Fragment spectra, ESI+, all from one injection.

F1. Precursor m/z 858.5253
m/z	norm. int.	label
67.0551	0.03	C5H7+
71.0867	0.04	C5H11+
81.0707	0.03	C6H9+
86.0973	0.02	C5H12N+
91.0552	0.02	C7H7+
93.0708	0.03	C7H9+
95.0864	0.07	C7H11+
109.1021	0.02
110.0215	0.11	C3H5NNaO2+
120.9664	0.36
184.0735	0.21
207.9982	0.48	C3H8NNaO6P+
673.6134	0.06
858.5256	1.00	C46H78NNaO10P+ (precursor)
Annotation: Likely formula C46H78NO10P ([M+Na]+, ion C46H78NNaO10P+). Class: Glycerophospholipids. It comes off at 27.8 min.

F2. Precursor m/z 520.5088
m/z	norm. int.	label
57.0708	0.07	C4H9+
62.9815	0.06
95.0863	0.05	C7H11+
96.9017	0.05
98.1024	0.06
108.9240	0.05
149.0592	0.06
177.0555	0.33
250.1351	0.07
264.2702	0.28	C18H34N+
276.2426	0.07
280.2662	0.10
297.2626	0.06
520.5085	1.00	C34H66NO2+ (precursor)
Annotation: Head-group and chain ions give ceramide: Cer 18:1;O2/16:0, C34H67NO3, [M+H-H2O]+. It comes off at 28.1 min.

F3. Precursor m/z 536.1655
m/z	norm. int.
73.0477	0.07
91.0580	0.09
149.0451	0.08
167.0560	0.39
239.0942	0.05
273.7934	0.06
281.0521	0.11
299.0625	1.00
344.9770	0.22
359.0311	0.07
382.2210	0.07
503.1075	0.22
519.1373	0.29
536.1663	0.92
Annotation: Unknown. It comes off at 28.1 min.

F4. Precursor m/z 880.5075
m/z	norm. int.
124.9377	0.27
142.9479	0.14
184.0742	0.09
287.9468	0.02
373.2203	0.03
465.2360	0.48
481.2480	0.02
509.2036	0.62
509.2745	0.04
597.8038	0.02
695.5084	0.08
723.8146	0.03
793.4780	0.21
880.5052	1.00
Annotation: Unknown. It comes off at 28.2 min.

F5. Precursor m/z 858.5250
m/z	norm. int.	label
67.0551	0.04	C5H7+
71.0864	0.05	C5H11+
79.0550	0.04	C6H7+
81.0707	0.04	C6H9+
85.1020	0.03	C6H13+
86.0973	0.04	C5H12N+
91.0551	0.04	C7H7+
95.0860	0.06	C7H11+
110.0218	0.11	C3H5NNaO2+
120.9664	0.36
184.0735	0.25
207.9983	0.48	C3H8NNaO6P+
673.6156	0.06
858.5242	1.00	C46H78NNaO10P+ (precursor)
Annotation: Likely formula C46H78NO10P ([M+Na]+, ion C46H78NNaO10P+). Class: Glycerophospholipids. It comes off at 28.5 min.

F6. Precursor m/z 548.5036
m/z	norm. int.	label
69.0706	0.11	C5H9+
76.0147	0.09
86.0973	0.11
107.0495	1.00	C7H7O+
149.0602	0.45	C9H9O2+
149.1113	0.11
184.0734	0.12
264.2694	0.66	C18H34N+
284.3010	0.12
308.2933	0.11
388.7520	0.12
390.7456	0.12
419.3521	0.21	C27H47O3+ loss of C8H19N
475.4130	0.84
Annotation: Composition C35H66NO3+; not identified further. Class: Fatty Acyls. It comes off at 28.6 min.

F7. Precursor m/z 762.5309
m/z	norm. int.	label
57.0707	0.04	C4H9+
67.0550	0.03
69.0708	0.04	C5H9+
71.0863	0.04
81.0705	0.04	C6H9+
83.0863	0.04	C6H11+
85.1017	0.04
86.0971	0.12	C5H12N+
95.0861	0.06	C7H11+
109.1019	0.03
124.9997	0.06	C2H6O4P+
184.0734	1.00
185.0774	0.07
577.5195	0.25	C37H69O4+ loss of C3H8NO6P
Annotation: Likely formula C40H76NO10P ([M+H]+, ion C40H77NO10P+). Class: Glycerophospholipids. It comes off at 28.7 min.

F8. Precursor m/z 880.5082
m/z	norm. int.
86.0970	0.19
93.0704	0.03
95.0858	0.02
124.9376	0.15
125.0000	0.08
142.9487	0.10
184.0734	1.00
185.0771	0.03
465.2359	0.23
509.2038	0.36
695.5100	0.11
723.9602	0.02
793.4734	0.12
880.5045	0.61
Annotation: No confident match or formula. It comes off at 28.8 min.

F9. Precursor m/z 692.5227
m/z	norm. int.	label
57.0708	0.05	C4H9+
69.0709	0.07	C5H9+
70.9834	0.27
70.9879	0.29
71.0862	0.05	C5H11+
81.0707	0.09	C6H9+
83.0860	0.06	C6H11+
86.0970	0.16	C5H12N+
95.0862	0.07	C7H11+
97.1018	0.06	C7H13+
184.0733	1.00
417.7820	0.05
577.5198	0.94
675.4872	0.05
Annotation: Lipid: PC 29:0 (C37H74NO8P, [M+H]+). Sum composition; the individual chains are not resolved. It comes off at 28.8 min.

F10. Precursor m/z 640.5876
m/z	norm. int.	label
57.0708	0.06	C4H9+
69.0706	0.11	C5H9+
71.0742	0.51
71.0787	0.27
81.0704	0.10	C6H9+
86.0970	0.12
95.0862	0.15	C7H11+
97.1019	0.07	C7H13+
125.0000	0.07
184.0733	1.00
339.2903	0.34	C21H39O3+
341.3057	0.34	C21H41O3+
360.3254	0.07
605.5512	0.69	C39H73O4+ loss of H2O + NH3
Annotation: Level 4: C39H78NO5+. It comes off at 28.9 min.

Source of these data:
Organism: Mus musculus
Instrument: Q Exactive
Preparation in this study: Mouse whole brain chloroform lipid extract diluted 3x; reverse phase LC, Q Exactive, positive electrospray, MS/MS with inclusion list at several collision energies.
Extract: chloroform lipid extract, 3x diluted
Genotype: wild type
Material: whole brain
Method: reverse phase LC, Q Exactive, positive mode
Title: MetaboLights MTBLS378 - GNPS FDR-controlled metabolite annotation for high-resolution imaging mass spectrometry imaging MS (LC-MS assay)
